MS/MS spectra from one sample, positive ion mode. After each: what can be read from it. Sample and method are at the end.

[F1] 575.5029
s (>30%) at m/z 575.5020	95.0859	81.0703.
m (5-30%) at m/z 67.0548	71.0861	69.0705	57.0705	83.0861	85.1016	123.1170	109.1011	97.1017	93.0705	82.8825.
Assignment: Likely formula C37H68O5 ([M+H-H2O]+, ion C37H67O4+). Likely class: Glycerolipids. Confidence 0.91. Retention time: 7.2 min.
Fragment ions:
57.0705: C4H9+
67.0548: C5H7+
69.0705: C5H9+
71.0861: C5H11+
81.0703: C6H9+
83.0861: C6H11+
85.1016: C6H13+
93.0705: C7H9+
95.0859: C7H11+
97.1017: C7H13+
109.1011: C8H13+
123.1170: C9H15+
575.5020: precursor

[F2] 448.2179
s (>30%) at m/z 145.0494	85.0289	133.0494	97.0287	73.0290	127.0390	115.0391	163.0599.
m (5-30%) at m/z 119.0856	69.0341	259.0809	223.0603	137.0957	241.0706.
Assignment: Likely formula C20H30O10 ([M+NH4]+, ion C20H34NO10+). Confidence 1.00. Retention time: 4.5 min.
Fragment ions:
69.0341: C4H5O+
73.0290: C3H5O2+
85.0289: C4H5O2+
97.0287: C5H5O2+
115.0391: C5H7O3+
119.0856: C9H11+
127.0390: C6H7O3+
133.0494: C5H9O4+
137.0957: C9H13O+
145.0494: C6H9O4+
163.0599: C6H11O5+
223.0603: C11H11O5+
241.0706: C11H13O6+
259.0809: C11H15O7+ (C9H19NO3 lost)

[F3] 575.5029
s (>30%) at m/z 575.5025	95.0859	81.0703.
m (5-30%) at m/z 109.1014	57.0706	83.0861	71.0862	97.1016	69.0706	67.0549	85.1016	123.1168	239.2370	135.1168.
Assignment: Likely formula C37H68O5 ([M+H-H2O]+, ion C37H67O4+). Confidence 0.94. Retention time: 7.3 min.
Fragment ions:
57.0706: C4H9+
67.0549: C5H7+
69.0706: C5H9+
71.0862: C5H11+
81.0703: C6H9+
83.0861: C6H11+
85.1016: C6H13+
95.0859: C7H11+
97.1016: C7H13+
109.1014: C8H13+
123.1168: C9H15+
135.1168: C10H15+
239.2370: C16H31O+
575.5025: precursor

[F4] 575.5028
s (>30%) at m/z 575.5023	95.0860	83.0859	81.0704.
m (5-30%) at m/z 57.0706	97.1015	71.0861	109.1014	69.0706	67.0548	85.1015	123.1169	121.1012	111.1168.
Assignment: Likely formula C37H68O5 ([M+H-H2O]+, ion C37H67O4+). Confidence 0.94. Retention time: 7.3 min.
Fragment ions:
57.0706: C4H9+
67.0548: C5H7+
69.0706: C5H9+
71.0861: C5H11+
81.0704: C6H9+
83.0859: C6H11+
85.1015: C6H13+
95.0860: C7H11+
97.1015: C7H13+
109.1014: C8H13+
111.1168: C8H15+
121.1012: C9H13+
123.1169: C9H15+
575.5023: precursor

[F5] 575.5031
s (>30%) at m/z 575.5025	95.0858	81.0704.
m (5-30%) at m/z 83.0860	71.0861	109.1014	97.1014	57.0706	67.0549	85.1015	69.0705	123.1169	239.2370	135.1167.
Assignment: Likely formula C37H68O5 ([M+H-H2O]+, ion C37H67O4+). Likely class: Glycerolipids. Confidence 0.94. Retention time: 7.3 min.
Fragment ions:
57.0706: C4H9+
67.0549: C5H7+
69.0705: C5H9+
71.0861: C5H11+
81.0704: C6H9+
83.0860: C6H11+
85.1015: C6H13+
95.0858: C7H11+
97.1014: C7H13+
109.1014: C8H13+
123.1169: C9H15+
135.1167: C10H15+
239.2370: C16H31O+
575.5025: precursor

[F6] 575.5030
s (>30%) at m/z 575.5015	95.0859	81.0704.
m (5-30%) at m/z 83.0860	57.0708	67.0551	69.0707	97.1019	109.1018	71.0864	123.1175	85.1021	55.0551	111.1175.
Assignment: Likely formula C37H68O5 ([M+H-H2O]+, ion C37H67O4+). Likely class: Glycerolipids. Confidence 0.93. Retention time: 7.2 min.
Fragment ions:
55.0551: C4H7+
57.0708: C4H9+
67.0551: C5H7+
69.0707: C5H9+
71.0864: C5H11+
81.0704: C6H9+
83.0860: C6H11+
85.1021: C6H13+
95.0859: C7H11+
97.1019: C7H13+
109.1018: C8H13+
111.1175: C8H15+
123.1175: C9H15+
575.5015: precursor

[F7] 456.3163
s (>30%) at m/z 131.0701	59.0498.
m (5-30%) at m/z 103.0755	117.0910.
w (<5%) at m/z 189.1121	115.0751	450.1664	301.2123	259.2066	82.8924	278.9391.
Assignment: Likely formula C21H42O9 ([M+NH4]+, ion C21H46NO9+). Confidence 0.99. Retention time: 6.3 min.
Structure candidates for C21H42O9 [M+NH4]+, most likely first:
CC(O)COC(C)COC(C)COC(C)COC(C)COC(C)COC(C)C(=O)O (in silico): 0.15
CC(O)COC(C)COC(C)COC(C)COC(C)COC(C)COCCC(=O)O: 0.05
other: 0.80
Fragment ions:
59.0498: C3H7O+
103.0755: C5H11O2+
115.0751: C6H11O2+
117.0910: C6H13O2+
131.0701: C6H11O3+
189.1121: C9H17O4+

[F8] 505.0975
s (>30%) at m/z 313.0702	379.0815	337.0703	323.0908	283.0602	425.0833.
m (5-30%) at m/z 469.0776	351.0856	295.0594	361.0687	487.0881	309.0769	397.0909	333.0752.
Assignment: Likely formula C23H20O13 ([M+H]+, ion C23H21O13+). Confidence 0.99. Retention time: 4.3 min.
Structure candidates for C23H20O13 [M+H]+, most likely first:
O=C(O)C(=O)OCC1OC(c2c(O)cc3oc(-c4ccc(O)cc4)cc(=O)c3c2O)C(O)C(O)C1O (in silico): 0.17
other: 0.83
Fragment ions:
283.0602: C16H11O5+
295.0594: C17H11O5+
309.0769: C18H13O5+ (C5H8O8 lost)
313.0702: C17H13O6+ (C6H8O7 lost)
323.0908: C19H15O5+ (C4H6O8 lost)
333.0752: C20H13O5+ (C3H8O8 lost)
337.0703: C19H13O6+ (C4H8O7 lost)
351.0856: C20H15O6+ (C3H6O7 lost)
379.0815: C21H15O7+ (C2H6O6 lost)
397.0909: C21H17O8+ (C2H4O5 lost)
469.0776: C23H17O11+ (2 H2O lost)
487.0881: C23H19O12+ (H2O lost)

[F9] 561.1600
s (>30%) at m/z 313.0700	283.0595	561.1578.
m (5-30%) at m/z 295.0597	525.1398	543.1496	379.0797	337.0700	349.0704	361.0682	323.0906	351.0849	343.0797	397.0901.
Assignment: Likely formula C27H28O13 ([M+H]+, ion C27H29O13+). Confidence 0.95. Retention time: 6.2 min.
Fragment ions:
283.0595: C16H11O5+
295.0597: C17H11O5+
313.0700: C17H13O6+
323.0906: C19H15O5+
337.0700: C19H13O6+
349.0704: C20H13O6+
351.0849: C20H15O6+
379.0797: C21H15O7+ (C6H14O6 lost)
397.0901: C21H17O8+ (C6H12O5 lost)
525.1398: C27H25O11+ (2 H2O lost)
543.1496: C27H27O12+ (H2O lost)
561.1578: precursor

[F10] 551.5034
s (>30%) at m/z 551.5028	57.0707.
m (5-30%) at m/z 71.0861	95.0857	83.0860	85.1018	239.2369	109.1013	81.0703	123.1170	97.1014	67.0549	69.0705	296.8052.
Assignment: The ion is C35H67O4+. Likely class: Glycerolipids. Confidence 1.00. Retention time: 7.2 min.
Fragment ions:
57.0707: C4H9+
67.0549: C5H7+
69.0705: C5H9+
71.0861: C5H11+
81.0703: C6H9+
83.0860: C6H11+
85.1018: C6H13+
95.0857: C7H11+
97.1014: C7H13+
109.1013: C8H13+
123.1170: C9H15+
239.2369: C16H31O+
551.5028: precursor

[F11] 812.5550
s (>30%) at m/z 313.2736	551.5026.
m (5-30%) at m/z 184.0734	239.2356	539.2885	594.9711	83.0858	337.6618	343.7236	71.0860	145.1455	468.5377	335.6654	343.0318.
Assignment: [M+NH4]+ of SQDG 16:0_16:0, C41H78O12S (rule-based lipid annotation). Retention time: 7.3 min.
Fragment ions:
71.0860: C5H11+
83.0858: C6H11+
313.2736: C19H37O3+
343.0318: C10H15O11S+
539.2885: C25H47O10S+
551.5026: C35H67O4+

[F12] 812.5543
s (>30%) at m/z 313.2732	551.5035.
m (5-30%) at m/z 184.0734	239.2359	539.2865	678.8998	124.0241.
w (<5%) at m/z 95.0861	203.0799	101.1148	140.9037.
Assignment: sulfoquinovosyldiacylglycerol; SQDG 16:0_16:0; C41H78O12S; [M+NH4]+. Retention time: 7.3 min.
Fragment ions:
95.0861: C7H11+
124.0241: C2H6NO5+
239.2359: C16H31O+
313.2732: C19H37O3+
539.2865: C25H47O10S+
551.5035: C35H67O4+

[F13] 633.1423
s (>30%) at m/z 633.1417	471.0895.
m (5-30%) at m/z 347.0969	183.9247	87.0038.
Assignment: The ion is C27H30NaO16+. Confidence 1.00. Retention time: 4.4 min.
Structure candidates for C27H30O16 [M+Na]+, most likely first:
kaempferol 3,7-di-O-glucoside, O=c1c(OC2OC(CO)C(O)C(O)C2O)c(-c2ccc(O)cc2)oc2cc(OC3OC(CO)C(O)C(O)C3O)cc(O)c12: 0.08
O=c1c(-c2cccc(OC3OC(COC4OC(CO)C(O)C(O)C4O)C(O)C(O)C3O)c2)coc2cc(O)c(O)c(O)c12: 0.05
Luteolin-7,3'-di-O-glucoside, O=c1cc(-c2ccc(O)c(OC3OC(CO)C(O)C(O)C3O)c2)oc2cc(OC3OC(CO)C(O)C(O)C3O)cc(O)c12: 0.04
Kaempferol 3,4'-diglucoside, O=c1c(OC2OC(CO)C(O)C(O)C2O)c(-c2ccc(OC3OC(CO)C(O)C(O)C3O)cc2)oc2cc(O)cc(O)c12: 0.04
other: 0.79
Fragment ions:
471.0895: C21H20NaO11+ (C6H10O5 lost)
633.1417: precursor

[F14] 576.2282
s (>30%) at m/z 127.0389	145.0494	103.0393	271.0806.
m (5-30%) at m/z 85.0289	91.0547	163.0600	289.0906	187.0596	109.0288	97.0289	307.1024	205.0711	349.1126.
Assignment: Likely formula C25H34O14 ([M+NH4]+, ion C25H38NO14+). Confidence 0.99. Retention time: 5.1 min.
Fragment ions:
85.0289: C4H5O2+
91.0547: C7H7+
97.0289: C5H5O2+
103.0393: C4H7O3+
109.0288: C6H5O2+
127.0389: C6H7O3+
145.0494: C6H9O4+
163.0600: C6H11O5+
187.0596: C8H11O5+
205.0711: C8H13O6+
271.0806: C12H15O7+
289.0906: C12H17O8+
307.1024: C12H19O9+
349.1126: C14H21O10+

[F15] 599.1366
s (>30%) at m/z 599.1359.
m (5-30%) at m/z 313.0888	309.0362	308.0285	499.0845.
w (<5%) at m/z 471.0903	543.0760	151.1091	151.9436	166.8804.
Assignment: Likely formula C27H28O14 ([M+Na]+, ion C27H28NaO14+). Confidence 0.97. Retention time: 6.1 min.
Fragment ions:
151.1091: C8H16NaO+
308.0285: C15H9NaO6+•
309.0362: C15H10NaO6+
313.0888: C12H18NaO8+
499.0845: C22H20NaO12+ (C5H8O2 lost)
543.0760: C23H20NaO14+ (C4H8 lost)
599.1359: precursor

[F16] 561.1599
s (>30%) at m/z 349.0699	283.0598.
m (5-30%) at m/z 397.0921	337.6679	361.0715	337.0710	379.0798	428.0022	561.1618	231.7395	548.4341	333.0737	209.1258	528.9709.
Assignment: The ion is C27H29O13+. Confidence 0.96. Retention time: 6.2 min.
Fragment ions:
283.0598: C16H11O5+
337.0710: C19H13O6+
349.0699: C20H13O6+
379.0798: C21H15O7+ (C6H14O6 lost)
397.0921: C21H17O8+ (C6H12O5 lost)
561.1618: precursor

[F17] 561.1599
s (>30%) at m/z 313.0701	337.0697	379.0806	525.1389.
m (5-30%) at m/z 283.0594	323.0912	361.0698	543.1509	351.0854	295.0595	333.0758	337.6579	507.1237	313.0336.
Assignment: Likely formula C27H28O13 ([M+H]+, ion C27H29O13+). Confidence 0.97. Retention time: 6.3 min.
Fragment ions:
283.0594: C16H11O5+
295.0595: C17H11O5+
313.0336: C16H9O7+
313.0701: C17H13O6+
323.0912: C19H15O5+
333.0758: C20H13O5+
337.0697: C19H13O6+
351.0854: C20H15O6+
379.0806: C21H15O7+ (C6H14O6 lost)
525.1389: C27H25O11+ (2 H2O lost)
543.1509: C27H27O12+ (H2O lost)

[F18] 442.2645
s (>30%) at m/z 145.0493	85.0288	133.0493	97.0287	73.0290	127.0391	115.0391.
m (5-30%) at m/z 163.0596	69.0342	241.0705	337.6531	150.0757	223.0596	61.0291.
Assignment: Level 2: 2-octoxy-6-[[(2S,3R,4S,5R)-3,4,5-trihydroxyoxan-2-yl]oxymethyl]oxane-3,4,5-triol | C19H36O10 | [M+NH4]+ | C(CCCC)CCCOC1OC(COC2OCC(O)C(O)C2O)C(O)C(O)C1O Isomers are not excluded. Retention time: 5.4 min.
Fragment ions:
61.0291: C2H5O2+
69.0342: C4H5O+
73.0290: C3H5O2+
85.0288: C4H5O2+
97.0287: C5H5O2+
115.0391: C5H7O3+
127.0391: C6H7O3+
133.0493: C5H9O4+
145.0493: C6H9O4+
150.0757: C5H12NO4+
163.0596: C6H11O5+
223.0596: C11H11O5+
241.0705: C11H13O6+

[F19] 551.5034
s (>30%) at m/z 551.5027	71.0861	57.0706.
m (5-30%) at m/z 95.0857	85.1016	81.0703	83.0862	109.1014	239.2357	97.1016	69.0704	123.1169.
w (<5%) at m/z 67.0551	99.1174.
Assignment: The ion is C35H67O4+. Confidence 1.00. Retention time: 7.3 min.
Fragment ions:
57.0706: C4H9+
67.0551: C5H7+
69.0704: C5H9+
71.0861: C5H11+
81.0703: C6H9+
83.0862: C6H11+
85.1016: C6H13+
95.0857: C7H11+
97.1016: C7H13+
99.1174: C7H15+
109.1014: C8H13+
123.1169: C9H15+
551.5027: precursor

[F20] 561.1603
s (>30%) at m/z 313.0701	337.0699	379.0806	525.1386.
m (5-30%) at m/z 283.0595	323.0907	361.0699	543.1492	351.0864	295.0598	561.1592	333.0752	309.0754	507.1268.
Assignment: Likely formula C27H28O13 ([M+H]+, ion C27H29O13+). Likely class: Flavonoids. Confidence 0.97. Retention time: 6.3 min.
Fragment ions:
283.0595: C16H11O5+
295.0598: C17H11O5+
309.0754: C18H13O5+
313.0701: C17H13O6+
323.0907: C19H15O5+
333.0752: C20H13O5+
337.0699: C19H13O6+
351.0864: C20H15O6+
379.0806: C21H15O7+ (C6H14O6 lost)
507.1268: C27H23O10+ (3 H2O lost)
525.1386: C27H25O11+ (2 H2O lost)
543.1492: C27H27O12+ (H2O lost)
561.1592: precursor

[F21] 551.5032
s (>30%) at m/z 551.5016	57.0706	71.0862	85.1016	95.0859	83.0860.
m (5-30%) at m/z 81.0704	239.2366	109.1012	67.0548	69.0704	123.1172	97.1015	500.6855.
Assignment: The ion is C35H67O4+. Confidence 1.00. Retention time: 7.2 min.
Fragment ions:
57.0706: C4H9+
67.0548: C5H7+
69.0704: C5H9+
71.0862: C5H11+
81.0704: C6H9+
83.0860: C6H11+
85.1016: C6H13+
95.0859: C7H11+
97.1015: C7H13+
109.1012: C8H13+
123.1172: C9H15+
239.2366: C16H31O+
551.5016: precursor

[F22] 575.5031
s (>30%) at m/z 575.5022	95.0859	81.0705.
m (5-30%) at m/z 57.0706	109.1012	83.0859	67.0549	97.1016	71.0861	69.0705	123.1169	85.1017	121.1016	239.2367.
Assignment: Likely formula C37H68O5 ([M+H-H2O]+, ion C37H67O4+). Confidence 0.95. Retention time: 7.2 min.
Fragment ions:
57.0706: C4H9+
67.0549: C5H7+
69.0705: C5H9+
71.0861: C5H11+
81.0705: C6H9+
83.0859: C6H11+
85.1017: C6H13+
95.0859: C7H11+
97.1016: C7H13+
109.1012: C8H13+
121.1016: C9H13+
123.1169: C9H15+
239.2367: C16H31O+
575.5022: precursor

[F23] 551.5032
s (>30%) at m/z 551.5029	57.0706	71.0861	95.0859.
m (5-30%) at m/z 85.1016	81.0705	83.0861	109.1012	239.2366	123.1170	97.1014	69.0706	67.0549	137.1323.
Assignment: The ion is C35H67O4+. Likely class: Glycerolipids. Confidence 1.00. Retention time: 7.3 min.
Fragment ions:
57.0706: C4H9+
67.0549: C5H7+
69.0706: C5H9+
71.0861: C5H11+
81.0705: C6H9+
83.0861: C6H11+
85.1016: C6H13+
95.0859: C7H11+
97.1014: C7H13+
109.1012: C8H13+
123.1170: C9H15+
137.1323: C10H17+
239.2366: C16H31O+
551.5029: precursor

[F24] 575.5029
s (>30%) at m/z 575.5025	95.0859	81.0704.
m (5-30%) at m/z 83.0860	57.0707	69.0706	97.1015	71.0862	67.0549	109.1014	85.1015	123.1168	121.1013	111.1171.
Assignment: Likely formula C37H68O5 ([M+H-H2O]+, ion C37H67O4+). Confidence 0.94. Retention time: 7.3 min.
Fragment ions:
57.0707: C4H9+
67.0549: C5H7+
69.0706: C5H9+
71.0862: C5H11+
81.0704: C6H9+
83.0860: C6H11+
85.1015: C6H13+
95.0859: C7H11+
97.1015: C7H13+
109.1014: C8H13+
111.1171: C8H15+
121.1013: C9H13+
123.1168: C9H15+
575.5025: precursor

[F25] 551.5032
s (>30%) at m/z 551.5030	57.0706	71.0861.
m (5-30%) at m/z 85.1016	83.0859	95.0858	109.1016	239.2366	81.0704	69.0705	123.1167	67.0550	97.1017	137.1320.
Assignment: The ion is C35H67O4+. Confidence 1.00. Retention time: 7.3 min.
Fragment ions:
57.0706: C4H9+
67.0550: C5H7+
69.0705: C5H9+
71.0861: C5H11+
81.0704: C6H9+
83.0859: C6H11+
85.1016: C6H13+
95.0858: C7H11+
97.1017: C7H13+
109.1016: C8H13+
123.1167: C9H15+
137.1320: C10H17+
239.2366: C16H31O+
551.5030: precursor

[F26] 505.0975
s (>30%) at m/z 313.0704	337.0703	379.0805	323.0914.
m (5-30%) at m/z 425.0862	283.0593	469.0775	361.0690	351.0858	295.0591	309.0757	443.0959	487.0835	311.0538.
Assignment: The ion is C23H21O13+. Confidence 1.00. Retention time: 4.3 min.
Fragment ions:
283.0593: C16H11O5+
295.0591: C17H11O5+
309.0757: C18H13O5+ (C5H8O8 lost)
311.0538: C17H11O6+ (C6H10O7 lost)
313.0704: C17H13O6+ (C6H8O7 lost)
323.0914: C19H15O5+ (C4H6O8 lost)
337.0703: C19H13O6+ (C4H8O7 lost)
351.0858: C20H15O6+ (C3H6O7 lost)
379.0805: C21H15O7+ (C2H6O6 lost)
425.0862: C22H17O9+ (CH4O4 lost)
443.0959: C22H19O10+ (CH2O3 lost)
469.0775: C23H17O11+ (2 H2O lost)

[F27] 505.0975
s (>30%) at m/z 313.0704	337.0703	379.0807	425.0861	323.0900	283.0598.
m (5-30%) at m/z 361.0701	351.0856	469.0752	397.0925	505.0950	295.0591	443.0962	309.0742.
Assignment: Likely formula C23H20O13 ([M+H]+, ion C23H21O13+). Confidence 0.99. Retention time: 4.3 min.
Structure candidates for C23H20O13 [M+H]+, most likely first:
O=C(O)C(=O)OCC1OC(c2c(O)cc3oc(-c4ccc(O)cc4)cc(=O)c3c2O)C(O)C(O)C1O (in silico): 0.17
other: 0.83
Fragment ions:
283.0598: C16H11O5+
295.0591: C17H11O5+
313.0704: C17H13O6+ (C6H8O7 lost)
323.0900: C19H15O5+ (C4H6O8 lost)
337.0703: C19H13O6+ (C4H8O7 lost)
351.0856: C20H15O6+ (C3H6O7 lost)
361.0701: C21H13O6+ (C2H8O7 lost)
379.0807: C21H15O7+ (C2H6O6 lost)
397.0925: C21H17O8+ (C2H4O5 lost)
425.0861: C22H17O9+ (CH4O4 lost)
443.0962: C22H19O10+ (CH2O3 lost)
469.0752: C23H17O11+ (2 H2O lost)
505.0950: precursor

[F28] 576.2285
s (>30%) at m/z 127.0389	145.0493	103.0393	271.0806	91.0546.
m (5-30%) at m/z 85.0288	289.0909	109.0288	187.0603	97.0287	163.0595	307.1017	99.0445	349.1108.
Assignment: Likely formula C25H34O14 ([M+NH4]+, ion C25H38NO14+). Confidence 0.99. Retention time: 5.0 min.
Fragment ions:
85.0288: C4H5O2+
91.0546: C7H7+
97.0287: C5H5O2+
99.0445: C5H7O2+
103.0393: C4H7O3+
109.0288: C6H5O2+
127.0389: C6H7O3+
145.0493: C6H9O4+
163.0595: C6H11O5+
187.0603: C8H11O5+
271.0806: C12H15O7+
289.0909: C12H17O8+
307.1017: C12H19O9+

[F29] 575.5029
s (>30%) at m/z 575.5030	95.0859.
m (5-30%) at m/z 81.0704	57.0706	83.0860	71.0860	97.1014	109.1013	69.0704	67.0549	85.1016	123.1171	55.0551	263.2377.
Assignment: Likely formula C37H68O5 ([M+H-H2O]+, ion C37H67O4+). Likely class: Glycerolipids. Confidence 0.94. Retention time: 7.3 min.
Fragment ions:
55.0551: C4H7+
57.0706: C4H9+
67.0549: C5H7+
69.0704: C5H9+
71.0860: C5H11+
81.0704: C6H9+
83.0860: C6H11+
85.1016: C6H13+
95.0859: C7H11+
97.1014: C7H13+
109.1013: C8H13+
123.1171: C9H15+
263.2377: C18H31O+
575.5030: precursor

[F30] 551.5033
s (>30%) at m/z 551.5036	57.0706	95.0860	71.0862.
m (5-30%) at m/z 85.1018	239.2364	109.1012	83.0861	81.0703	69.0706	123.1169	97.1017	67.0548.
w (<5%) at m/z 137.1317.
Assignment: The ion is C35H67O4+. Confidence 1.00. Retention time: 7.3 min.
Fragment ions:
57.0706: C4H9+
67.0548: C5H7+
69.0706: C5H9+
71.0862: C5H11+
81.0703: C6H9+
83.0861: C6H11+
85.1018: C6H13+
95.0860: C7H11+
97.1017: C7H13+
109.1012: C8H13+
123.1169: C9H15+
137.1317: C10H17+
239.2364: C16H31O+
551.5036: precursor

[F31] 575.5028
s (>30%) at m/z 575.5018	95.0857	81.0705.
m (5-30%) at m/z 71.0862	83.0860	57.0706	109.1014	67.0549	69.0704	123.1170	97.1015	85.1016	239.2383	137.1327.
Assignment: Likely formula C37H68O5 ([M+H-H2O]+, ion C37H67O4+). Confidence 0.92. Retention time: 7.2 min.
Fragment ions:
57.0706: C4H9+
67.0549: C5H7+
69.0704: C5H9+
71.0862: C5H11+
81.0705: C6H9+
83.0860: C6H11+
85.1016: C6H13+
95.0857: C7H11+
97.1015: C7H13+
109.1014: C8H13+
123.1170: C9H15+
137.1327: C10H17+
239.2383: C16H31O+
575.5018: precursor

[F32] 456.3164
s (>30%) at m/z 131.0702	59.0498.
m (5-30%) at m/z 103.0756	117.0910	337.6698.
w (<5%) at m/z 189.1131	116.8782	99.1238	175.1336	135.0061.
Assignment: Likely formula C21H42O9 ([M+NH4]+, ion C21H46NO9+). Likely class: Organooxygen compounds. Confidence 0.99. Retention time: 6.3 min.
Structure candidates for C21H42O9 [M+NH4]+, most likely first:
CC(O)COC(C)COC(C)COC(C)COC(C)COC(C)COC(C)C(=O)O (in silico): 0.15
CC(O)COC(C)COC(C)COC(C)COC(C)COC(C)COCCC(=O)O: 0.05
other: 0.80
Fragment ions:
59.0498: C3H7O+
103.0756: C5H11O2+
117.0910: C6H13O2+
131.0702: C6H11O3+
189.1131: C9H17O4+

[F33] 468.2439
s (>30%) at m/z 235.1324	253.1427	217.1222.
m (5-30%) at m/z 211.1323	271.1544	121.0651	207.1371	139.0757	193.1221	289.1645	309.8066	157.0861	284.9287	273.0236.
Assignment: Likely formula C20H34O11 ([M+NH4]+, ion C20H38NO11+). Confidence 0.95. Retention time: 4.3 min.
Fragment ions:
121.0651: C8H9O+
139.0757: C8H11O2+
157.0861: C8H13O3+
193.1221: C12H17O2+
207.1371: C13H19O2+
211.1323: C12H19O3+
217.1222: C14H17O2+
235.1324: C14H19O3+
253.1427: C14H21O4+
271.1544: C14H23O5+ (C6H15NO6 lost)
289.1645: C14H25O6+ (C6H13NO5 lost)

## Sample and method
Organism: Begonia
Acquired on: Orbitrap Fusion
Study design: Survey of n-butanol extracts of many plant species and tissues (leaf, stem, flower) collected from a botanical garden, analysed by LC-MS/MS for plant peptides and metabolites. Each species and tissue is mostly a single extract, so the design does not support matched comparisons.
Sample metadata: setting: botanical garden, adult live plants; material: flower
Dataset: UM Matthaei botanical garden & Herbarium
